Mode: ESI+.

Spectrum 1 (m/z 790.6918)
low: 57.0697 [C4H9+] / 153.1289 / 209.1907 / 257.2115 / 602.5168 | mid: 263.2352 [C18H31O+] / 492.4086 / 494.4273 / 520.4389 / 545.4534 [C35H61O4+] / 547.4708 [C35H63O4+] / 574.4927 / 601.5170 [C39H69O4+] / 773.6657 [C49H89O6+] | high: 491.4059 / 790.6918 [C49H92NO6+ precursor] | top: 493.4230 [C31H57O4+] / 519.4396 [C33H59O4+] / 573.4852 [C37H65O4+]
-> triacylglycerol; TG 46:3; C49H88O6; [M+NH4]+.

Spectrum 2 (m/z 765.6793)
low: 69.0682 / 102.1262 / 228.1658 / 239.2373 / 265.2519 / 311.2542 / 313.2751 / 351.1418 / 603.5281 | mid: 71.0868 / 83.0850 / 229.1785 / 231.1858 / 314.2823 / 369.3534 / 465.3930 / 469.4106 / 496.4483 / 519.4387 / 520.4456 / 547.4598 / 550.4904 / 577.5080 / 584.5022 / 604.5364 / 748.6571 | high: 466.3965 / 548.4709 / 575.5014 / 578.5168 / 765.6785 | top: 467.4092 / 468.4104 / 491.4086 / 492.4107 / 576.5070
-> Not annotated.

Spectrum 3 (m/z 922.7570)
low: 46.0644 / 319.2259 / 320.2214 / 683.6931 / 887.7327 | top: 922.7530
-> Unknown.

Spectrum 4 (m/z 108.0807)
low: 56.8896 / 61.9258 / 62.9997 / 78.0320 / 91.0560 | mid: 41.0394 [C3H5+] / 65.0378 [C5H5+] / 80.0505 / 81.0569 / 92.0491 [C6H6N+] | high: 67.0541 [C5H7+] | top: 108.0805 [C7H10N+ precursor]
-> Ion formula C7H10N+; adduct and structure open. Class: Pyridines and derivatives. Confidence 1.00.

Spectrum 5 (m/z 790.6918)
low: 93.0685 / 105.0682 / 133.0997 / 134.1026 / 311.2524 / 339.2913 / 518.4330 / 546.4555 / 574.4929 / 576.4979 / 690.5758 / 774.6594 | mid: 263.2336 / 337.2755 [C24H35N+•] / 492.4139 / 494.4221 / 520.4395 / 521.4590 / 547.4709 [C35H63O4+] / 602.5285 / 603.5271 / 773.6664 [C49H89O6+] | high: 517.4230 [C33H57O4+] / 519.4406 [C33H59O4+] / 545.4542 [C35H61O4+] / 573.4854 [C37H65O4+] / 575.5048 / 601.5176 [C39H69O4+] / 790.6899 [C49H92NO6+ precursor] | top: 491.4087 [C31H55O4+] / 493.4234 [C31H57O4+]
-> Level 3: TG 46:3 | C49H88O6 | [M+NH4]+.

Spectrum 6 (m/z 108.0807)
low: 42.0338 [C2H4N+] / 53.0388 [C4H5+] / 59.0724 / 63.0010 / 65.0263 / 67.0857 / 70.0650 [C4H8N+] / 80.0500 [C5H6N+] / 93.0543 / 106.0646 | mid: 41.0389 [C3H5+] / 65.0381 [C5H5+] / 67.0539 [C5H7+] / 92.0500 [C6H6N+] | top: 108.0805 [C7H10N+ precursor]
-> Ion formula C7H10N+; adduct and structure open. Class: Pyridines and derivatives. Confidence 1.00.

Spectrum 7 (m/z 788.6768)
low: 184.0721 / 261.2200 / 263.2365 [C18H31O+] / 600.5076 / 772.6541 | mid: 489.3921 [C31H53O4+] / 492.4090 / 493.4201 / 601.5215 / 771.6477 [C49H87O6+] | high: 599.5014 [C39H67O4+] / 788.6733 [C49H90NO6+ precursor] | top: 491.4073 [C31H55O4+]
-> Level 3: TG 46:4 | C49H86O6 | [M+NH4]+.

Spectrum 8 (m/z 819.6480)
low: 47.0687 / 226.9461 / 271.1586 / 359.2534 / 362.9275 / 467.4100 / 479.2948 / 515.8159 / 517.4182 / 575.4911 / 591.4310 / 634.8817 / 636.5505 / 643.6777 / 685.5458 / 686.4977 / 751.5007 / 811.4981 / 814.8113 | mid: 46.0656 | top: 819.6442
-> No annotation.

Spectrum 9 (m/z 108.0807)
low: 42.0352 / 53.0384 / 59.0717 / 62.9988 / 106.0935 | mid: 41.0385 [C3H5+] / 65.0387 [C5H5+] / 67.0541 [C5H7+] / 79.0531 [C6H7+] / 92.0494 [C6H6N+] / 93.0582 / 106.0644 | top: 108.0807 [C7H10N+ precursor]
-> [M+H]+ of 2,6-Dimethylpyridine (C7H9N); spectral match. Cc1cccc(C)n1. Compound class: Organoheterocyclic compounds / Pyridines and derivatives. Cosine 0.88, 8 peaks.

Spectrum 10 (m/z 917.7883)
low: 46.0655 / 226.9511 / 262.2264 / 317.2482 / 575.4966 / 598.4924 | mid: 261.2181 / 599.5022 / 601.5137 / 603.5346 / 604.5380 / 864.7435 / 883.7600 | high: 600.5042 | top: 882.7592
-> Unassigned.

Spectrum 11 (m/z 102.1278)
low: 73.9372 | mid: 41.0390 [C3H5+] / 44.0492 [C2H6N+] / 57.0703 [C4H9+] / 72.0438 / 74.0605 / 87.0664 | high: 46.0654 [C2H8N+] / 72.0808 [C4H10N+] | top: 58.0656 [C3H8N+] / 74.0969 [C4H12N+] / 102.1281 [C6H16N+ precursor]
-> Ion formula C6H16N+; adduct and structure open. Class: Organonitrogen compounds. Confidence 1.00.

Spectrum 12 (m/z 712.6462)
low: 46.0643 / 57.0703 / 369.3500 / 440.8081 / 496.4417 / 524.4745 | mid: 127.1110 [C8H15O+] / 345.2376 / 411.3464 [C25H47O4+] / 440.3786 / 467.4098 [C29H55O4+] / 495.4390 [C31H59O4+] / 523.4707 [C33H63O4+] / 552.5011 / 712.6445 [C43H86NO6+ precursor] | high: 551.5023 [C35H67O4+] | top: 439.3773 [C27H51O4+]
-> Level 3: TG 40:0 | C43H82O6 | [M+NH4]+.

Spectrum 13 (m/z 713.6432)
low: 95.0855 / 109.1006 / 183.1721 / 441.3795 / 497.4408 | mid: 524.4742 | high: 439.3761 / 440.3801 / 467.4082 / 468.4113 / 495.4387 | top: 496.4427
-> Not annotated.

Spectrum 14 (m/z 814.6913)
low: 97.1001 [C7H13+] / 115.9573 / 125.1310 / 147.1158 / 149.1337 / 158.9656 / 234.2251 / 274.0890 / 443.3800 / 521.4404 / 543.4418 [C35H59O4+] / 545.4553 / 603.4839 / 625.5125 / 673.5492 | mid: 95.0848 [C7H11+] / 123.1173 [C9H15+] / 184.0731 / 257.2097 [C15H29O3+] / 261.2198 [C18H29O+] / 263.2339 / 317.2437 / 337.2727 [C21H37O3+] / 518.4279 / 520.4424 / 523.4448 / 571.4667 / 598.4860 / 599.4963 / 779.6510 [C51H87O5+] / 798.6669 | top: 517.4230 [C33H57O4+] / 519.4394 [C33H59O4+] / 597.4848 [C39H65O4+] / 797.6650 [C51H89O6+] / 814.6871 [C51H92NO6+ precursor]
-> [M+NH4]+ of TG 48:5, C51H88O6 (rule-based lipid annotation).

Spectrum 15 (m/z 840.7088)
low: 121.0986 / 135.1185 / 175.1487 [C13H19+] / 263.2380 / 355.3310 / 493.4179 / 547.4709 [C35H63O4+] / 571.4724 / 595.4385 | mid: 91.0536 [C7H7+] / 95.0860 [C7H11+] / 97.1004 [C7H13+] / 165.1648 / 187.1458 / 201.1597 / 203.1770 / 215.1418 [C15H19O+] / 231.1685 / 261.2183 / 269.2251 [C20H29+] / 337.2684 / 365.8755 / 520.4443 / 541.4202 / 542.4261 / 545.4495 / 567.4423 / 569.4545 [C37H61O4+] / 573.4866 [C37H65O4+] / 599.4976 / 601.5207 / 623.4979 / 823.6776 [C53H91O6+] | high: 287.2350 [C20H31O+] / 543.4416 [C35H59O4+] | top: 519.4402 [C33H59O4+]
-> Level 3: TG 50:6 | C53H90O6 | [M+NH4]+.

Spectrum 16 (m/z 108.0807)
low: 53.0388 / 55.9344 / 62.9993 / 79.0542 [C6H7+] / 81.0605 / 93.0565 | mid: 41.0390 [C3H5+] / 42.0344 [C2H4N+] / 65.0383 [C5H5+] / 67.0414 / 80.0482 / 92.0482 | high: 67.0543 [C5H7+] | top: 108.0803 [C7H10N+ precursor]
-> [M+H]+ of C7H9N. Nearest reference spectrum 2,6-Dimethylpyridine, Cc1cccc(C)n1; the fit is partial, so an isomer is as likely. Compound class: Organoheterocyclic compounds > Pyridines and derivatives. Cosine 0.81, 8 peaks.

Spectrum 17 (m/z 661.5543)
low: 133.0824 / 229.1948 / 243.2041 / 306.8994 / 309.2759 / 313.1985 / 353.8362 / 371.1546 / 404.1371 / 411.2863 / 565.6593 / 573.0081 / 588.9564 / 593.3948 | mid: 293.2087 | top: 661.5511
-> Unassigned.

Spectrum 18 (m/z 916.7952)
low: 149.1313 [C11H17+] | mid: 46.0661 / 243.2096 [C18H27+] / 339.2884 [C21H39O3+] / 578.5175 / 600.5070 / 601.5138 / 603.5352 [C39H71O4+] / 863.7407 | high: 261.2202 [C18H29O+] / 882.7607 | top: 599.5021 [C39H67O4+] / 881.7574 [C57H101O6+]
-> Ion formula C57H106NO7+; adduct and structure open. Class: Glycerolipids. Confidence 0.94.

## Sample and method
Source: Homo sapiens
Mass spectrometer: 6545 Q-TOF LC/MS
Dataset: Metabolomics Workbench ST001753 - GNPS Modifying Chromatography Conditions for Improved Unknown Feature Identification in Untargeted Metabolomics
